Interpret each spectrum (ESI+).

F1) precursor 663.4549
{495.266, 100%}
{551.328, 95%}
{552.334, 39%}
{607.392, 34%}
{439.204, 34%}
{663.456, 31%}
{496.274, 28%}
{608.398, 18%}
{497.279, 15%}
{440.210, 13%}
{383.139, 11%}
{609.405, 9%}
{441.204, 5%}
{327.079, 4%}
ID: C42H63O4P, seen as [M+H]+. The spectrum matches Tris(2,4-di-tert-butylphenyl)phosphate, CC(C)(C)c1ccc(OP(=O)(Oc2ccc(C(C)(C)C)cc2C(C)(C)C)Oc2ccc(C(C)(C)C)cc2C(C)(C)C)c(C(C)(C)C)c1 (MSI level 2). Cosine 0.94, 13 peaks. It comes off at 12.1 min.
Assigned peaks: m/z 383.139 C22H24O4P+ | m/z 439.204 C26H32O4P+ | m/z 440.210 C26H33O4P+• | m/z 495.266 C30H40O4P+ | m/z 497.279 C30H42O4P+ | m/z 551.328 C34H48O4P+ | m/z 608.398 C38H57O4P+• | m/z 663.456 precursor

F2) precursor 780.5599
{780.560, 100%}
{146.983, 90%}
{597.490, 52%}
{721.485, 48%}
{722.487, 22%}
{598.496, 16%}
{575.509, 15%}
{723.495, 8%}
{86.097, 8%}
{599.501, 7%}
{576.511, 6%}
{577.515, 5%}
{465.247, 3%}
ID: No annotation. It comes off at 12.5 min.

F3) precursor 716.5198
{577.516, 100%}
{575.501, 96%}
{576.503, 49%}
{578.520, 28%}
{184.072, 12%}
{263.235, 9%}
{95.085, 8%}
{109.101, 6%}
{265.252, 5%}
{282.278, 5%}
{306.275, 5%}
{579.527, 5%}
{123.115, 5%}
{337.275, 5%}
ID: The ion is C39H75NO8P+. It comes off at 9.9 min.
Assigned peaks: m/z 95.085 C7H11+ | m/z 109.101 C8H13+ | m/z 184.072 C9H12O4+• | m/z 265.252 C18H33O+ | m/z 282.278 C18H36NO+ | m/z 575.501 C37H67O4+ | m/z 577.516 C37H69O4+

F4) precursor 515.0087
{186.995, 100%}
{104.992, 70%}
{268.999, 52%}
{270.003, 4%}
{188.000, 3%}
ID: Unassigned. It comes off at 12.7 min.

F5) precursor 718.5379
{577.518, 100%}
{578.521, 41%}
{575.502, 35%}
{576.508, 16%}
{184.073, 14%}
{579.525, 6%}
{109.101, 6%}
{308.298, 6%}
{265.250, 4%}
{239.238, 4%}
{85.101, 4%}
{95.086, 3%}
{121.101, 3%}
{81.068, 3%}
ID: The ion is C39H77NO8P+. It comes off at 13.0 min.
Assigned peaks: m/z 109.101 C8H13+ | m/z 184.073 C5H15NO4P+ | m/z 575.502 C37H67O4+ | m/z 577.518 C37H69O4+

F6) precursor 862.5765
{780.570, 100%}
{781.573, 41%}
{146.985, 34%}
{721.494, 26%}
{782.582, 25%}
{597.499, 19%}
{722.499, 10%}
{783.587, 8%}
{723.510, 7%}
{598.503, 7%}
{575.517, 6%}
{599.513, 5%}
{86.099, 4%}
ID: No confident match or formula. It comes off at 12.6 min.

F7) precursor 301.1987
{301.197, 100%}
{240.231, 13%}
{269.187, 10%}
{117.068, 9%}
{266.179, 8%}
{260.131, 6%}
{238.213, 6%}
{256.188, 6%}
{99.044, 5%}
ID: No confident match or formula. It comes off at 12.5 min.

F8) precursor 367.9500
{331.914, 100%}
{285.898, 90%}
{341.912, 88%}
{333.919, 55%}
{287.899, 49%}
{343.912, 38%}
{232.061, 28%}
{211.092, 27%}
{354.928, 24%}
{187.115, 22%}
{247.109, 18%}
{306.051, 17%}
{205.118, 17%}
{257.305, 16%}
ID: Unknown. It comes off at 12.4 min.

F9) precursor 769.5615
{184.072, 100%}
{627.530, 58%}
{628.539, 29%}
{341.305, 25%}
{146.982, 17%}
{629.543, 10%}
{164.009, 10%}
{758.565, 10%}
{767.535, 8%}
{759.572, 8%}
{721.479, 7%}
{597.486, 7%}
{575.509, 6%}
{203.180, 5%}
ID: Unassigned. It comes off at 10.1 min.

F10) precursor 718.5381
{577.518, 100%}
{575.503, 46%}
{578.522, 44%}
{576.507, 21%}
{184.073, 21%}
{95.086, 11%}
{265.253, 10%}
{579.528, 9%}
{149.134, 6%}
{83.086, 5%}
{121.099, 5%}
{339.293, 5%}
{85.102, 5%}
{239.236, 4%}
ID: The ion is C39H77NO8P+. It comes off at 13.0 min.
Assigned peaks: m/z 83.086 C6H11+ | m/z 95.086 C7H11+ | m/z 184.073 C5H15NO4P+ | m/z 239.236 C16H31O+ | m/z 265.253 C18H33O+ | m/z 575.503 C37H67O4+ | m/z 577.518 C37H69O4+

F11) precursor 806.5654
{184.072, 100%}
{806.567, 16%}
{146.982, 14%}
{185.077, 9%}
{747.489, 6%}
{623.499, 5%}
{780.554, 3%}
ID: C46H81NO8P+; most likely C46H80NO8P as [M+H]+. No structure assigned. It comes off at 10.1 min.
Assigned peaks: m/z 184.072 C5H15NO4P+ | m/z 806.567 precursor

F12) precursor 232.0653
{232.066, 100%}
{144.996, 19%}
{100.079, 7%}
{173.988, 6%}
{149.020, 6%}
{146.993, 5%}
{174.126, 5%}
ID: Unassigned. It comes off at 12.5 min.

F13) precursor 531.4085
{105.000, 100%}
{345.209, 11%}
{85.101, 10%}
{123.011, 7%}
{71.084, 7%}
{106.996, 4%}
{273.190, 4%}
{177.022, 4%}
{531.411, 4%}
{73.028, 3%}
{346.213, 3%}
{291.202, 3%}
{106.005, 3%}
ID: C30H59O5S+; most likely C30H58O5S as [M+H]+. No structure assigned. Likely class: Carboxylic acids and derivatives. It comes off at 10.7 min.
Assigned peaks: m/z 85.101 C6H13+ | m/z 105.000 C3H5O2S+ | m/z 106.996 C2H3O5+ | m/z 123.011 C3H7O3S+ | m/z 177.022 C6H9O4S+ | m/z 345.209 C18H33O4S+ | m/z 531.411 precursor
Structure candidates for C30H58O5S [M+H]+, most likely first: 0.44 Didodecyl 3,3'-sulphinylbispropionate, CCCCCCCCCCCCOC(=O)CC[S+]([O-])CCC(=O)OCCCCCCCCCCCC | 0.04 CCCCCCCCCCCCOC(=O)CCSCCC(=O)OCCCCCCC(O)CCCCC | 0.03 CCCCCCCCCCCCOC(=O)CCSCC(O)C(=O)OCCCCCCCCCCCC | 0.03 CCCCCCCCCCCCOC(=O)CCSCCC(=O)OCCCCCCCCCCCCO (in silico) | 0.46 something else

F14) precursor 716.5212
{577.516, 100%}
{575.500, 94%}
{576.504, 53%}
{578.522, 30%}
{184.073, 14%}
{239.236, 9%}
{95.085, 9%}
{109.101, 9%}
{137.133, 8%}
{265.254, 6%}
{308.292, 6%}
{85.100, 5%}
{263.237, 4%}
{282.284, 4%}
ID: The ion is C39H75NO8P+. It comes off at 9.9 min.
Assigned peaks: m/z 85.100 C6H13+ | m/z 95.085 C7H11+ | m/z 109.101 C8H13+ | m/z 137.133 C10H17+ | m/z 184.073 C5H15NO4P+ | m/z 239.236 C16H31O+ | m/z 575.500 C37H67O4+ | m/z 577.516 C37H69O4+

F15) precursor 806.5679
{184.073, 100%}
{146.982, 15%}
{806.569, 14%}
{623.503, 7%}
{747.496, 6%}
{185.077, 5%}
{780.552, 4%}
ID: C46H81NO8P+; most likely C46H80NO8P as [M+H]+. No structure assigned. Likely class: Glycerophospholipids. It comes off at 12.9 min.
Assigned peaks: m/z 184.073 C5H15NO4P+ | m/z 623.503 C41H67O4+ | m/z 747.496 C43H72O8P+ | m/z 806.569 precursor

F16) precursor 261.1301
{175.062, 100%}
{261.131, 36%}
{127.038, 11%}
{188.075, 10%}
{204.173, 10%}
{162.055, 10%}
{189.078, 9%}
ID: No confident match or formula. It comes off at 11.3 min.

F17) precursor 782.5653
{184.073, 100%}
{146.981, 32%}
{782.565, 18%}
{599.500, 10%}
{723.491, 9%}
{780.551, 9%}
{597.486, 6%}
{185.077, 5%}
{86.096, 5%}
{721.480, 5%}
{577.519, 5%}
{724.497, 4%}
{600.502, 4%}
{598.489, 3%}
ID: The ion is C42H82NNaO8P+. It comes off at 13.1 min.
Assigned peaks: m/z 86.096 C5H12N+ | m/z 146.981 C2H5NaO4P+ | m/z 577.519 C37H69O4+ | m/z 723.491 C39H73NaO8P+ | m/z 782.565 precursor

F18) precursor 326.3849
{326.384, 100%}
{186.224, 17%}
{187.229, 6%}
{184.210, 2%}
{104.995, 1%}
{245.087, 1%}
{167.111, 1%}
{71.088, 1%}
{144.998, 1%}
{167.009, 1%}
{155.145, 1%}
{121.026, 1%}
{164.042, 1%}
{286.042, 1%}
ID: Unassigned. It comes off at 12.6 min.

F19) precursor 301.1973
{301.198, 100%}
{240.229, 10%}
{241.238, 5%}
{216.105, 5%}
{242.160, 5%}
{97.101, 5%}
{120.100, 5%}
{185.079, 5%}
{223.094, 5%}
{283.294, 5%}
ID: Unknown. It comes off at 12.5 min.

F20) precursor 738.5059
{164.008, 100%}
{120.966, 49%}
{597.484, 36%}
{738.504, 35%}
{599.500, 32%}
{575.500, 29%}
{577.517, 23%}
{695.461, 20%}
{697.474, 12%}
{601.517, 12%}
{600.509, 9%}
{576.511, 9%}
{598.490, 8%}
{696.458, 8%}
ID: The ion is C39H74NNaO8P+. It comes off at 10.0 min.
Assigned peaks: m/z 164.008 C2H8NNaO4P+ | m/z 599.500 C37H68NaO4+ | m/z 695.461 C37H69NaO8P+ | m/z 696.458 C36H68NNaO8P+ | m/z 697.474 C37H71NaO8P+ | m/z 738.504 precursor

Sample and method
Acquired on: impact
Setting: static 24-well plate, 37 C
Run type: medium control
Medium: Winstanley artificial sputum medium
Time: 72 h
Dataset: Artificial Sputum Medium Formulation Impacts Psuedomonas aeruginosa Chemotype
